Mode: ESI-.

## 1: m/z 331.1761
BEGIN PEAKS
59.014;1000 "C2H3O2-",
87.009;131 "C3H3O3-",
99.044;120 "C5H7O2-",
271.116;176,
331.178;143 "C16H27O7- precursor"
END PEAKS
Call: The ion is C16H27O7-. tR 849 s. Energy setting: 30.

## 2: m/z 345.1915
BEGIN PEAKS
59.014;1000 "C2H3O2-",
87.009;259 "C3H3O3-",
113.061;198 "C6H9O2-",
126.889;157,
189.048;171,
264.000;139
END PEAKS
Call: The ion is C17H29O7-. tR 849 s. Energy setting: 30.

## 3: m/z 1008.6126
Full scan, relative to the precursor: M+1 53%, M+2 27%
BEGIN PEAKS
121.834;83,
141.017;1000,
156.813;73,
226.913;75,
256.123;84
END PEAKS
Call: No annotation. tR 849 s. Energy setting: 30.

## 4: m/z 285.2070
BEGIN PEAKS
59.014;1000 "C2H3O2-",
60.091;201,
87.008;268 "C3H3O3-",
121.030;335 "C7H5O2-",
139.003;207,
179.201;181,
285.207;803 "C16H29O4- precursor"
END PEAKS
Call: The ion is C16H29O4-. tR 849 s. Energy setting: 30.

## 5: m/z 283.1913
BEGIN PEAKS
57.034;595 "C3H5O-",
59.014;918 "C2H3O2-",
83.050;1000 "C5H7O-",
99.045;638 "C5H7O2-"
END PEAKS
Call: The ion is C16H27O4-. tR 849 s. Energy setting: 30.
Candidates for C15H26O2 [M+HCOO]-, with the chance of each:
3,7,11-trimethyldodeca-2,6,10-triene-1,8-diol, CC(C)=CCC(O)C(C)=CCCC(C)=CCO 5%
(2E,6E,9xi)-Farnesol, CC(C)=CC(O)CC(C)=CCCC(C)=CCO 4%
3,7,11-trimethyldodeca-2,6,10-triene-1,5-diol, CC(C)=CCCC(C)=CC(O)CC(C)=CCO 3%
other 88%

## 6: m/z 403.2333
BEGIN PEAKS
57.035;300 "C3H5O-",
59.014;1000 "C2H3O2-",
60.914;184,
73.029;223 "C3H5O2-",
97.066;264 "C6H9O-",
113.061;283 "C6H9O2-",
145.051;182 "C6H9O4-"
END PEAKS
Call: The ion is C20H35O8-. tR 849 s. Energy setting: 30.

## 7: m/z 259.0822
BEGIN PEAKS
57.035;256 "C3H5O-",
59.014;759 "C2H3O2-",
87.009;1000 "C3H3O3-",
131.007;198,
143.071;295 "C7H11O3-",
201.072;190
END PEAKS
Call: The ion is C11H15O7-. tR 849 s. Energy setting: 30.

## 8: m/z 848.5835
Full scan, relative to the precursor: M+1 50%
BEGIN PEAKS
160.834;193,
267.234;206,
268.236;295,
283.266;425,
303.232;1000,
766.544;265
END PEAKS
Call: Unassigned. tR 850 s. Energy setting: 30.

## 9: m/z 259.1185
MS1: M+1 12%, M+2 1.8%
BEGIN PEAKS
57.067;115,
59.014;460 "C2H3O2-",
63.946;116,
87.009;807 "C3H3O3-",
97.066;118 "C6H9O-",
99.045;149 "C5H7O2-",
143.072;140 "C7H11O3-",
259.119;1000 "C12H19O6- precursor"
END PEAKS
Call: The ion is C12H19O6-. tR 850 s. Energy setting: 30.

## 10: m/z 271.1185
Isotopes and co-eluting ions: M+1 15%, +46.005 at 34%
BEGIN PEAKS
59.014;561 "C2H3O2-",
87.009;542 "C3H3O3-",
183.102;347 "C10H15O3-",
213.883;227,
227.127;248,
271.119;1000 "C13H19O6- precursor"
END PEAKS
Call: The ion is C13H19O6-. tR 850 s. Energy setting: 30.

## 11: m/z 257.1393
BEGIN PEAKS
57.035;337 "C3H5O-",
87.009;401 "C3H3O3-",
138.830;204,
153.092;342 "C9H13O2-",
155.071;248 "C8H11O3-",
257.141;1000 "C13H21O5- precursor"
END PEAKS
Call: The ion is C13H21O5-. tR 850 s. Energy setting: 30.

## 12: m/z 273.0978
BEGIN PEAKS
59.014;1000 "C2H3O2-",
87.009;408 "C3H3O3-",
112.894;178,
169.087;244 "C9H13O3-",
186.836;190,
213.076;955 "C10H13O5-",
273.098;507 "C12H17O7- precursor"
END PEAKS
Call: The ion is C12H17O7-. tR 850 s. Energy setting: 30.

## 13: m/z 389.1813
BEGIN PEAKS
59.014;1000 "C2H3O2-",
77.043;44,
87.009;70 "C3H3O3-"
END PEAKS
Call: The ion is C18H29O9-. tR 850 s. Energy setting: 30.

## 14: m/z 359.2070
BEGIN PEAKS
59.014;1000 "C2H3O2-",
77.101;115,
87.009;238 "C3H3O3-",
97.066;125 "C6H9O-",
232.815;111
END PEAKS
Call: The ion is C18H31O7-. tR 851 s. Energy setting: 30.

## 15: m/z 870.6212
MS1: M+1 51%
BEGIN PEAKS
168.044;94 "C4H11NO4P-",
281.250;119,
293.248;1000 "C19H33O2-",
293.288;106,
295.264;586 "C19H35O2-",
315.147;76,
491.710;90,
791.015;75,
796.588;324 "C45H83NO8P-",
799.040;78,
868.904;76
END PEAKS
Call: [M+CH3COO]- of PC 19:1_19:2, C46H86NO8P (rule-based lipid annotation). Double-bond positions are not determined. tR 851 s. Energy setting: 30.

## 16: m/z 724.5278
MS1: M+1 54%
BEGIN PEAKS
277.217;1000 "C18H29O2-",
278.222;86,
464.315;110 "C23H47NO6P-",
718.841;51,
724.529;82 "C41H75NO7P- precursor"
END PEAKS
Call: Lipid PE O-36:4 (C41H76NO7P, [M-H]-); chains and positions are not fixed. tR 851 s. Energy setting: 30.

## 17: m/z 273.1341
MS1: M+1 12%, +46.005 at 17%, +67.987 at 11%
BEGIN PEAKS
59.014;1000 "C2H3O2-",
75.946;180,
87.009;390 "C3H3O3-",
162.904;145,
213.076;729 "C10H13O5-",
273.135;891 "C13H21O6- precursor"
END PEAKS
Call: The ion is C13H21O6-. tR 852 s. Energy setting: 30.

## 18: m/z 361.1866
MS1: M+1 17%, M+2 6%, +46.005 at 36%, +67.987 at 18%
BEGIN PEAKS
59.014;1000 "C2H3O2-",
81.041;127,
113.061;141 "C6H9O2-",
115.062;117,
118.042;120 "C8H6O-•",
301.167;607
END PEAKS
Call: The ion is C17H29O8-. tR 852 s. Energy setting: 30.

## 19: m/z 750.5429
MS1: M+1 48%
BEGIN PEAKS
203.181;49 "C15H23-",
257.228;202 "C19H29-",
301.217;1000 "C20H29O2-",
302.221;66,
448.321;85,
466.329;240 "C23H49NO6P-",
750.546;174 "C43H77NO7P- precursor"
END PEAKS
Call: Ion C43H77NO7P-, likely [M-H]- of C43H78NO7P; structure open. tR 852 s. Energy setting: 30.

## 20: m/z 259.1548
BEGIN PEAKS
57.035;236 "C3H5O-",
59.014;605 "C2H3O2-",
76.973;130,
87.009;1000 "C3H3O3-",
99.046;151 "C5H7O2-",
155.934;140,
162.823;160,
215.162;131,
259.157;466 "C13H23O5- precursor"
END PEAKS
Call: The ion is C13H23O5-. tR 852 s. Energy setting: 30.

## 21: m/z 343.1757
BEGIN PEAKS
59.014;1000 "C2H3O2-",
150.147;361,
283.262;339
END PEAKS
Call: The ion is C17H27O7-. tR 852 s. Energy setting: 30.

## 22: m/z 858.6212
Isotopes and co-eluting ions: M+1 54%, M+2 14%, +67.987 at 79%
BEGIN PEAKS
168.043;41 "C4H11NO4P-",
281.248;740 "C18H33O2-",
295.264;1000 "C19H35O2-",
296.269;44,
506.324;53 "C25H49NO7P-",
784.586;257 "C44H83NO8P-"
END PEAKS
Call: Fragments are those of a phosphatidylcholine. Mass fits PC 18:1_19:1, C45H86NO8P, as [M+CH3COO]-. Double-bond positions are not determined. tR 852 s. Energy setting: 30.

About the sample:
Sample origin: Caenorhabditis elegans
Acquired on: Thermo Orbitrap ID-X Tribrid
Study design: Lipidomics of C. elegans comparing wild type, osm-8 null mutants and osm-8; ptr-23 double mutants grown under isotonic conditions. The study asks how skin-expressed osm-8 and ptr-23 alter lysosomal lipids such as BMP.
Sample: genotype: osm-8(dr170) mutant; method: negative mode lipidomics, C18; material: whole worms (day 1 adults); medium: NGM plates with OP50, 51 mM NaCl; time: day 1 adult
Study: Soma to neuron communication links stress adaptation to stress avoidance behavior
